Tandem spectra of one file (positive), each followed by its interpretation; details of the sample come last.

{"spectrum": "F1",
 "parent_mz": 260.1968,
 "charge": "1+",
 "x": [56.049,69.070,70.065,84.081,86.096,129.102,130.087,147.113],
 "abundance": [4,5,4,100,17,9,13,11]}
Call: Likely formula C12H25N3O3 ([M+H]+, ion C12H26N3O3+). RT = 13.2 min CE 50.
Peak formulas, by exact mass: 69.070 = C5H9+ | 84.081 = C5H10N+ | 86.096 = C5H12N+ | 129.102 = C6H13N2O+ | 130.087 = C6H12NO2+ | 147.113 = C6H15N2O2+

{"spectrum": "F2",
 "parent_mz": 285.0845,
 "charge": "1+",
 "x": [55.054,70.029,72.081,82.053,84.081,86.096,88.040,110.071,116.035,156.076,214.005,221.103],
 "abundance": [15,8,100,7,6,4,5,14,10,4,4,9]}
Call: Likely formula C8H17N2O7P ([M+H]+, ion C8H18N2O7P+). RT = 13.2 min CE 50.
Peak formulas, by exact mass: 55.054 = C4H7+ | 70.029 = C3H4NO+ | 72.081 = C4H10N+ | 84.081 = C5H10N+ | 86.096 = C5H12N+ | 88.040 = C3H6NO2+ | 116.035 = C4H6NO3+
Structure candidates for C8H17N2O7P [M+H]+, most likely first: CC(C)C(N)C(=O)NC(COP(=O)(O)O)C(=O)O (in silico) (0.22) | not listed (0.78)

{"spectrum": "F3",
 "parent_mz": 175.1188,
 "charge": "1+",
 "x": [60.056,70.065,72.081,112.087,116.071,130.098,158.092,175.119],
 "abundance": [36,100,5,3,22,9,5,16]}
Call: Arginine, C6H14N4O2, [M+H]+, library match (level 2). SMILES N=C(N)NCCCC(N)C(=O)O. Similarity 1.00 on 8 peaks. RT = 13.2 min CE 50.
Peak formulas, by exact mass: 70.065 = C4H8N+ | 72.081 = C4H10N+ | 112.087 = C5H10N3+ (CH5NO2 lost) | 116.071 = C5H10NO2+ (piece *CCCC(N)C(=O)O) | 130.098 = C5H12N3O+ (CH3NO lost) | 158.092 = C6H12N3O2+ (NH3 lost) | 175.119 = precursor

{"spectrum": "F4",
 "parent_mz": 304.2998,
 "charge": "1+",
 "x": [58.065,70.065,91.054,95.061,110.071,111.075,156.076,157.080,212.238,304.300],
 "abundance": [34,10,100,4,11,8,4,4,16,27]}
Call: Benzododecinium, CCCCCCCCCCCC[N+](C)(C)Cc1ccccc1 or a close isomer (C21H38N, [M]+). RT = 13.2 min CE 50.
Peak formulas, by exact mass: 58.065 = C3H8N+ | 70.065 = C4H8N+ | 91.054 = C7H7+ | 212.238 = C14H30N+ (C7H8 lost) | 304.300 = precursor
Structure candidates for C21H38N [M]+, most likely first: Benzododecinium, CCCCCCCCCCCC[N+](C)(C)Cc1ccccc1 (0.95) | not listed (0.05)

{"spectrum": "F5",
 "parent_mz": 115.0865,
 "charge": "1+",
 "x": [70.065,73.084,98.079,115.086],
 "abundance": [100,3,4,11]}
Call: Composition C5H11N2O+; not identified further. Possibly formed in the source. RT = 13.2 min CE 50.
Peak formulas, by exact mass: 70.065 = C4H8N+ (CH3NO lost) | 115.086 = precursor

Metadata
Organism or sample type: Escherichia coli
Mass spectrometer: Thermo Orbitrap Exploris 240
Strain: clinical isolate
Time: 2 h
Material: culture supernatant
Dose: 4x MIC
Study: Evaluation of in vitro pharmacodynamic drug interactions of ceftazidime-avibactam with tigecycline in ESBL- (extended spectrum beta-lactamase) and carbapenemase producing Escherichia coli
